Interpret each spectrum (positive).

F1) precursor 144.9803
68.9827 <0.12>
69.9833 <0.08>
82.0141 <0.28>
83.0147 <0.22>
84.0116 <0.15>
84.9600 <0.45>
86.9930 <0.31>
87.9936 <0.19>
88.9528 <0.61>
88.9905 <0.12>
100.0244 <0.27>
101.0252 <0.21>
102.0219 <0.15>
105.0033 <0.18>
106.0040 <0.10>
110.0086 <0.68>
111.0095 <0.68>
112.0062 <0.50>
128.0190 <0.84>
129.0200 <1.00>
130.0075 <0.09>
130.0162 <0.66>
Not annotated. tR 66 s.

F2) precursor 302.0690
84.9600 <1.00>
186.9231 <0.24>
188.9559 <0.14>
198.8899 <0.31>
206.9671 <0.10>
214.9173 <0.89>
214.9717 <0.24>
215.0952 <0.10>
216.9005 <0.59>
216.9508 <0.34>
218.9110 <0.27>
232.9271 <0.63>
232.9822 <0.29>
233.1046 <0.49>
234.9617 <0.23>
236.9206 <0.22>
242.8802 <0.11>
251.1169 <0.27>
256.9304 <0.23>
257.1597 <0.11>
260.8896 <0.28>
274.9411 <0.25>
Unassigned. tR 68 s.

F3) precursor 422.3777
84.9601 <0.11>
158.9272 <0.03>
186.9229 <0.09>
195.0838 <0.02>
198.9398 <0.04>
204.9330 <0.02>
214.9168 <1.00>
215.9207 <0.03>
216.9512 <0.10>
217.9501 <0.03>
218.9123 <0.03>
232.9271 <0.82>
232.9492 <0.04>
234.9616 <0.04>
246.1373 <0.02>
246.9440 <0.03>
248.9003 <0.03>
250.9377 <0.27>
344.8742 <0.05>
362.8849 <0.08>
No annotation. tR 69 s.

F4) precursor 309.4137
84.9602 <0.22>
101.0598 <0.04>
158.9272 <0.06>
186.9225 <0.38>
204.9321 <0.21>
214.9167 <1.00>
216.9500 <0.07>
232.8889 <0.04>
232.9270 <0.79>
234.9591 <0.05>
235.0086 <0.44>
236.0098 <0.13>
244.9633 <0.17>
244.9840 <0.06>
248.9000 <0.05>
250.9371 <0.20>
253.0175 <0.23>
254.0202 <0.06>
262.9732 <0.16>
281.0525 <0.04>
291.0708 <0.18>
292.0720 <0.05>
No annotation. tR 69 s.

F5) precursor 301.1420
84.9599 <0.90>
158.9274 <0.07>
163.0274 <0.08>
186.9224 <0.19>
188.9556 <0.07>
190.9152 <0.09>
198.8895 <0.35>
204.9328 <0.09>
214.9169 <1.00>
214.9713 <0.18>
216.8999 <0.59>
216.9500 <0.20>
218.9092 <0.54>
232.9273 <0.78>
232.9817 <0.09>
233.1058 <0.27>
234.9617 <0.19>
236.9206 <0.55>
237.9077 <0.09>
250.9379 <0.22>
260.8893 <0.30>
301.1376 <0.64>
No confident match or formula. tR 70 s.

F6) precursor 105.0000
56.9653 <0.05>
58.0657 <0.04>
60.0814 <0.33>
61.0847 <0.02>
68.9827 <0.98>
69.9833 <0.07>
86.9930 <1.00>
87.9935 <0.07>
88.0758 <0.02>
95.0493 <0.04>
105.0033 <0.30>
Not annotated. tR 72 s.

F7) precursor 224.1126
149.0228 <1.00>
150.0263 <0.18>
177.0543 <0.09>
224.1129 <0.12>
Not annotated. tR 78 s.

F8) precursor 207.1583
57.0342 <0.03>
59.0497 <0.21> C3H7O+
69.0339 <0.12> C4H5O+
73.0289 <0.05> C3H5O2+
73.0652 <1.00> C4H9O+
84.9600 <0.08>
85.0288 <0.12> C4H5O2+
87.0443 <0.13> C4H7O2+
97.0288 <0.07>
98.9757 <0.06>
99.0439 <0.04> C5H7O2+
100.1371 <0.03>
101.0600 <0.05> C5H9O2+
113.9355 <0.04>
127.0388 <0.04>
158.9969 <0.03>
160.9895 <0.03>
169.2072 <0.03>
174.9688 <0.06>
186.9676 <0.04>
189.1636 <0.05>
198.9686 <0.03>
C10H23O4+; most likely C10H22O4 as [M+H]+. No structure assigned. Likely class: Organooxygen compounds. Estimated probability 0.95. tR 92 s.
Candidates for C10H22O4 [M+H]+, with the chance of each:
  10% COCC(C)OCC(C)OCC(C)O
  90% other

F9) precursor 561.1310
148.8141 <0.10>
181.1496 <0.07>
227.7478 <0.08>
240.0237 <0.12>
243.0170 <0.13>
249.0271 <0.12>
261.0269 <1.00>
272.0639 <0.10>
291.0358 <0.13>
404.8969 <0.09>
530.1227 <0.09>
Not annotated. tR 94 s.

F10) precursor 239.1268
59.0498 <0.34> C3H7O+
69.0340 <0.04>
81.0341 <0.06> C5H5O+
85.0287 <0.06> C4H5O2+
89.0601 <0.05> C4H9O2+
91.0548 <0.06> C7H7+
97.0287 <0.07> C5H5O2+
99.0443 <0.04>
101.0602 <0.04>
103.0754 <0.14> C5H11O2+
105.0335 <1.00> C7H5O+
109.0285 <0.22> C6H5O2+
127.0390 <0.15> C6H7O3+
145.0497 <0.04> C6H9O4+ (C7H10 lost)
148.8157 <0.04>
149.0233 <0.04>
149.0596 <0.05> C9H9O2+ (C4H10O2 lost)
163.0749 <0.70> C10H11O2+ (C3H8O2 lost)
164.0784 <0.04>
181.0499 <0.04> C9H9O4+ (C4H10 lost)
186.9690 <0.04>
205.0705 <0.04>
C13H19O4+; most likely C13H18O4 as [M+H]+. No structure assigned. Estimated probability 0.95. tR 94 s.
Candidates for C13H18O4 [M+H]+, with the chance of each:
  14% 2-[2-(2-methoxyethoxy)ethoxy]-1-phenylethanone, COCCOCCOCC(=O)c1ccccc1
  9% 1-(2-hydroxypropoxy)propan-2-yl benzoate, CC(O)COCC(C)OC(=O)c1ccccc1
  77% other

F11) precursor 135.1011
59.0497 <0.05> C3H7O+ (C3H8O2 lost)
71.0496 <0.03>
73.0653 <1.00> C4H9O+ (C2H6O2 lost)
74.0685 <0.03>
89.0600 <0.19> C4H9O2+ (C2H6O lost)
Composition C6H15O3+; not identified further. Likely class: Organooxygen compounds. Estimated probability 1.00. tR 107 s.

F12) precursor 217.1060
55.0549 <0.08> C4H7+
57.0704 <0.03>
69.0704 <0.94> C5H9+
73.0650 <0.03>
83.0495 <0.15> C5H7O+
84.0447 <0.04>
84.9601 <0.05>
89.0600 <0.19>
95.0860 <0.03>
101.0600 <0.10>
106.0500 <0.04>
111.0440 <0.47>
111.1169 <0.59>
129.0544 <0.04>
129.0695 <0.04>
129.1273 <0.04>
131.0015 <0.03>
155.0698 <0.72>
173.0803 <0.69> C7H10N4Na+ (C2H4O lost)
176.9847 <0.03>
199.0957 <0.05> C9H12N4Na+ (H2O lost)
217.1049 <1.00> C9H14N4NaO+ (precursor)
Formula only (level 4): C9H14N4O, [M+Na]+. tR 107 s.

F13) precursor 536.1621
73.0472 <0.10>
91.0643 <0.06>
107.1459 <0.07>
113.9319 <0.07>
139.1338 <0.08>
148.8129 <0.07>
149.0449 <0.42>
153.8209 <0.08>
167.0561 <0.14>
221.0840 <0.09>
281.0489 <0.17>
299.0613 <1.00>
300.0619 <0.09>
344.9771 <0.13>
Not annotated. tR 109 s.

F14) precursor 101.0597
53.0392 <0.03>
55.0549 <0.81> C4H7+ (CH2O2 lost)
56.0502 <0.04>
56.9655 <0.33>
57.0343 <0.03>
57.0706 <0.02>
58.0658 <0.03>
59.0498 <0.36> C3H7O+ (C2H2O lost)
60.0449 <0.03>
73.0654 <0.02>
74.0604 <0.17>
74.0968 <0.17>
79.0182 <0.03>
83.0495 <1.00> C5H7O+ (H2O lost)
84.0891 <0.03>
85.0288 <0.18> C4H5O2+ (CH4 lost)
88.0234 <0.05>
93.1003 <0.02>
101.0599 <0.69> C5H9O2+ (precursor)
C5H9O2+; most likely C5H8O2 as [M+H]+. No structure assigned. Estimated probability 0.99. tR 110 s.
Candidates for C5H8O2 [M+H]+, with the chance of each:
  35% Acetylacetone, CC(=O)CC(C)=O
  10% 4-Oxopentanal, CC(=O)CCC=O
  9% Glutaraldehyde, O=CCCCC=O
  46% other

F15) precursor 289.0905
69.0705 <0.06> C5H9+
69.0838 <0.04>
70.8900 <0.04>
85.0289 <0.10> C4H5O2+
91.0545 <0.06> C7H7+
95.0495 <0.09> C6H7O+
97.0286 <0.06> C5H5O2+
101.9379 <0.06>
107.0492 <0.40> C7H7O+
108.0536 <0.06>
119.0855 <1.00> C9H11+
120.0891 <0.08>
127.0392 <0.09> C6H7O3+
135.0802 <0.31> C9H11O+
154.9427 <0.05>
158.9951 <0.05>
174.9895 <0.05>
273.3291 <0.06>
C12H17O8+; most likely C12H16O8 as [M+H]+. No structure assigned. Estimated probability 0.94. tR 114 s.

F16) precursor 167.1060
67.0547 <0.12> C5H7+
69.0704 <0.06> C5H9+ (C5H6O2 lost)
71.0496 <0.07> C4H7O+ (C6H8O lost)
81.0701 <0.43> C6H9+ (C4H6O2 lost)
85.0287 <0.06> C4H5O2+ (C6H10 lost)
89.0599 <0.05>
91.0544 <0.14> C7H7+ (C3H8O2 lost)
93.0700 <0.70> C7H9+ (C3H6O2 lost)
95.0855 <0.22> C7H11+ (C3H4O2 lost)
105.0702 <0.16> C8H9+ (C2H6O2 lost)
107.0855 <1.00> C8H11+ (C2H4O2 lost)
109.0647 <0.40> C7H9O+ (C3H6O lost)
109.1013 <0.43> C8H13+ (C2H2O2 lost)
111.0444 <0.05> C6H7O2+ (C4H8 lost)
111.0806 <0.13> C7H11O+ (C3H4O lost)
123.0804 <0.18> C8H11O+ (C2H4O lost)
123.1165 <0.60> C9H15+ (CO2 lost)
128.9507 <0.14>
133.1007 <0.50>
141.0545 <0.06>
151.0753 <0.11> C9H11O2+ (CH4 lost)
151.1113 <0.38>
Composition C10H15O2+; not identified further. Estimated probability 1.00. tR 116 s.

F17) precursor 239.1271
59.0497 <0.38> C3H7O+
87.0446 <0.03>
89.0599 <0.25> C4H9O2+
91.0544 <0.07> C7H7+
101.0599 <0.05> C5H9O2+
103.0756 <0.12> C5H11O2+
105.0335 <1.00> C7H5O+
106.0369 <0.04>
118.9433 <0.04>
131.0017 <0.04>
133.0860 <0.06> C6H13O3+
146.9739 <0.11>
149.0234 <0.05>
149.0589 <0.04>
163.0747 <0.77> C10H11O2+ (C3H8O2 lost)
164.9847 <0.04>
174.9910 <0.06>
188.9248 <0.04>
193.9304 <0.13>
195.1229 <0.05>
198.0220 <0.04>
211.9407 <0.06>
C13H19O4+; most likely C13H18O4 as [M+H]+. No structure assigned. Estimated probability 0.96. tR 119 s.
Candidates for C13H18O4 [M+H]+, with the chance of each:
  14% 2-[2-(2-methoxyethoxy)ethoxy]-1-phenylethanone, COCCOCCOCC(=O)c1ccccc1
  9% 1-(2-hydroxypropoxy)propan-2-yl benzoate, CC(O)COCC(C)OC(=O)c1ccccc1
  77% other

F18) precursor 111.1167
55.0186 <0.04>
55.0549 <0.29> C4H7+ (C4H8 lost)
56.9654 <0.25>
67.0548 <0.04> C5H7+ (C3H8 lost)
69.0703 <1.00> C5H9+ (C3H6 lost)
78.0656 <0.03>
79.0182 <0.08>
83.0497 <0.15>
83.0858 <0.04> C6H11+ (C2H4 lost)
88.0046 <0.04>
88.0228 <0.04>
91.0544 <0.20>
93.0702 <0.27>
95.0493 <0.07>
107.0180 <0.03>
Composition C8H15+; not identified further. Estimated probability 1.00. tR 120 s.

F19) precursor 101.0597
53.0391 <0.04>
55.0184 <0.04> C3H3O+ (C2H6O lost)
55.0549 <0.82> C4H7+ (CH2O2 lost)
56.0501 <0.02>
56.9654 <0.14>
57.0340 <0.02>
57.0704 <0.03>
58.0659 <0.03>
59.0498 <0.36> C3H7O+ (C2H2O lost)
60.0449 <0.03>
73.0290 <0.04> C3H5O2+ (C2H4 lost)
74.0605 <0.13>
74.0969 <0.11>
79.0183 <0.08>
82.9302 <0.02>
83.0495 <1.00> C5H7O+ (H2O lost)
85.0288 <0.08> C4H5O2+ (CH4 lost)
101.0599 <0.62> C5H9O2+ (precursor)
C5H9O2+; most likely C5H8O2 as [M+H]+. No structure assigned. Estimated probability 0.99. tR 121 s.
Candidates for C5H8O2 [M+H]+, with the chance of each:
  35% Acetylacetone, CC(=O)CC(C)=O
  10% 4-Oxopentanal, CC(=O)CCC=O
  9% Glutaraldehyde, O=CCCCC=O
  46% other

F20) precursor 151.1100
59.0498 <0.28> C3H7O+ (C7H8 lost)
73.0652 <1.00> C4H9O+ (C6H6 lost)
81.0702 <0.09> C6H9+ (C4H6O lost)
86.9930 <0.06>
89.0599 <0.86>
91.0544 <0.08> C7H7+ (C3H8O lost)
93.0700 <0.26> C7H9+ (C3H6O lost)
95.0857 <0.08> C7H11+ (C3H4O lost)
105.0699 <0.10> C8H9+ (C2H6O lost)
107.0854 <0.33> C8H11+ (C2H4O lost)
109.0646 <0.26> C7H9O+ (C3H6 lost)
109.1011 <0.10> C8H13+ (C2H2O lost)
117.0908 <0.18>
123.0802 <0.07> C8H11O+ (C2H4 lost)
123.1165 <0.06> C9H15+ (CO lost)
132.9582 <0.03>
133.0076 <0.04>
133.0343 <0.13>
133.0644 <0.03>
133.1010 <0.14> C10H13+ (H2O lost)
135.1011 <0.37>
151.1113 <0.23> C10H15O+ (precursor)
Composition C10H15O+; not identified further. Estimated probability 0.92. tR 124 s.

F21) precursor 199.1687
55.0547 <0.06> C4H7+
57.0703 <0.02>
67.0547 <0.04> C5H7+
69.0704 <1.00> C5H9+
70.0736 <0.04>
74.0968 <0.15>
81.0701 <0.02>
83.0858 <0.07> C6H11+
95.0856 <0.04> C7H11+
100.0758 <0.05>
107.0855 <0.02>
111.0805 <0.02>
111.1168 <0.49> C8H15+ (C4H8O2 lost)
121.1009 <0.04> C9H13+ (C3H10O2 lost)
163.1474 <0.02>
181.0490 <0.02>
Composition C12H23O2+; not identified further. Estimated probability 1.00. tR 124 s.

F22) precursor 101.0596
53.0392 <0.04> C4H5+ (CH4O2 lost)
55.0185 <0.03>
55.0549 <0.93> C4H7+ (CH2O2 lost)
56.0581 <0.03>
56.9654 <0.26>
57.0340 <0.03>
57.0704 <0.04>
59.0498 <0.39> C3H7O+ (C2H2O lost)
60.9580 <0.02>
63.9778 <0.02>
70.0129 <0.04>
73.0288 <0.12> C3H5O2+ (C2H4 lost)
74.0605 <0.12>
74.0967 <0.13>
76.0941 <0.02>
79.0183 <0.12>
83.0495 <1.00> C5H7O+ (H2O lost)
85.0288 <0.06> C4H5O2+ (CH4 lost)
88.0235 <0.05>
101.0599 <0.71> C5H9O2+ (precursor)
C5H9O2+; most likely C5H8O2 as [M+H]+. No structure assigned. Estimated probability 0.99. tR 131 s.
Candidates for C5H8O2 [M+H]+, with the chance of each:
  35% Acetylacetone, CC(=O)CC(C)=O
  10% 4-Oxopentanal, CC(=O)CCC=O
  9% Glutaraldehyde, O=CCCCC=O
  46% other

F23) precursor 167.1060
67.0548 <0.14> C5H7+
79.0548 <0.07> C6H7+ (C4H8O2 lost)
81.0704 <0.42> C6H9+ (C4H6O2 lost)
91.0545 <0.18> C7H7+ (C3H8O2 lost)
93.0702 <0.58> C7H9+ (C3H6O2 lost)
95.0494 <0.07> C6H7O+ (C4H8O lost)
95.0857 <0.27> C7H11+ (C3H4O2 lost)
99.0443 <0.05> C5H7O2+ (C5H8 lost)
105.0700 <0.20> C8H9+ (C2H6O2 lost)
107.0487 <0.08> C7H7O+ (C3H8O lost)
107.0856 <1.00> C8H11+ (C2H4O2 lost)
109.0648 <0.31> C7H9O+ (C3H6O lost)
109.1012 <0.35> C8H13+ (C2H2O2 lost)
111.0442 <0.12> C6H7O2+ (C4H8 lost)
111.0807 <0.07> C7H11O+ (C3H4O lost)
123.0803 <0.23> C8H11O+ (C2H4O lost)
123.1167 <0.50> C9H15+ (CO2 lost)
128.9506 <0.26>
133.1009 <0.42>
141.0548 <0.05>
151.0753 <0.06> C9H11O2+ (CH4 lost)
151.1113 <0.35>
C10H15O2+; most likely C10H14O2 as [M+H]+. No structure assigned. Estimated probability 0.76. tR 132 s.
Candidates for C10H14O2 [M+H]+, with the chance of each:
  7% Nepetalactone, CC1=COC(=O)C2C(C)CCC12
  4% Wine lactone, CC1=CC2OC(=O)C(C)C2CC1
  89% other

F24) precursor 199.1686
55.0548 <0.05> C4H7+
57.0704 <0.03>
67.0547 <0.02>
69.0704 <1.00> C5H9+
74.0969 <0.19>
81.0701 <0.02>
83.0859 <0.07> C6H11+
93.0701 <0.04> C7H9+
95.0859 <0.06> C7H11+
96.9609 <0.04>
97.1013 <0.02>
100.0760 <0.02>
106.9920 <0.02>
107.0857 <0.06> C8H11+ (C4H12O2 lost)
111.1168 <0.55> C8H15+ (C4H8O2 lost)
112.1200 <0.02>
114.9716 <0.04>
121.1012 <0.02>
128.9507 <0.05>
158.9610 <0.02>
163.1475 <0.02>
Composition C12H23O2+; not identified further. Estimated probability 1.00. tR 134 s.

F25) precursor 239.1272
59.0498 <0.37> C3H7O+
67.0712 <0.02>
71.0904 <0.02>
83.8903 <0.02>
89.0601 <0.34> C4H9O2+
91.0545 <0.04>
94.0571 <0.02>
95.0490 <0.03>
101.0601 <0.04>
103.0756 <0.05> C5H11O2+
105.0336 <1.00> C7H5O+
106.0367 <0.04>
109.1018 <0.03>
119.0856 <0.04> C9H11+
133.0858 <0.05> C6H13O3+
149.0228 <0.11>
149.0598 <0.05> C9H9O2+ (C4H10O2 lost)
163.0750 <0.95> C10H11O2+ (C3H8O2 lost)
170.9134 <0.06>
188.9242 <0.03>
193.9300 <0.24>
211.9413 <0.06>
C13H19O4+; most likely C13H18O4 as [M+H]+. No structure assigned. Estimated probability 0.97. tR 137 s.
Candidates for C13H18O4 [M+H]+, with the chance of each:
  14% 2-[2-(2-methoxyethoxy)ethoxy]-1-phenylethanone, COCCOCCOCC(=O)c1ccccc1
  9% 1-(2-hydroxypropoxy)propan-2-yl benzoate, CC(O)COCC(C)OC(=O)c1ccccc1
  77% other

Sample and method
Listed for the study as a whole: Bacteria, Fungi
Instrument: Q Exactive Plus
Material: building material coupon swab
Setting: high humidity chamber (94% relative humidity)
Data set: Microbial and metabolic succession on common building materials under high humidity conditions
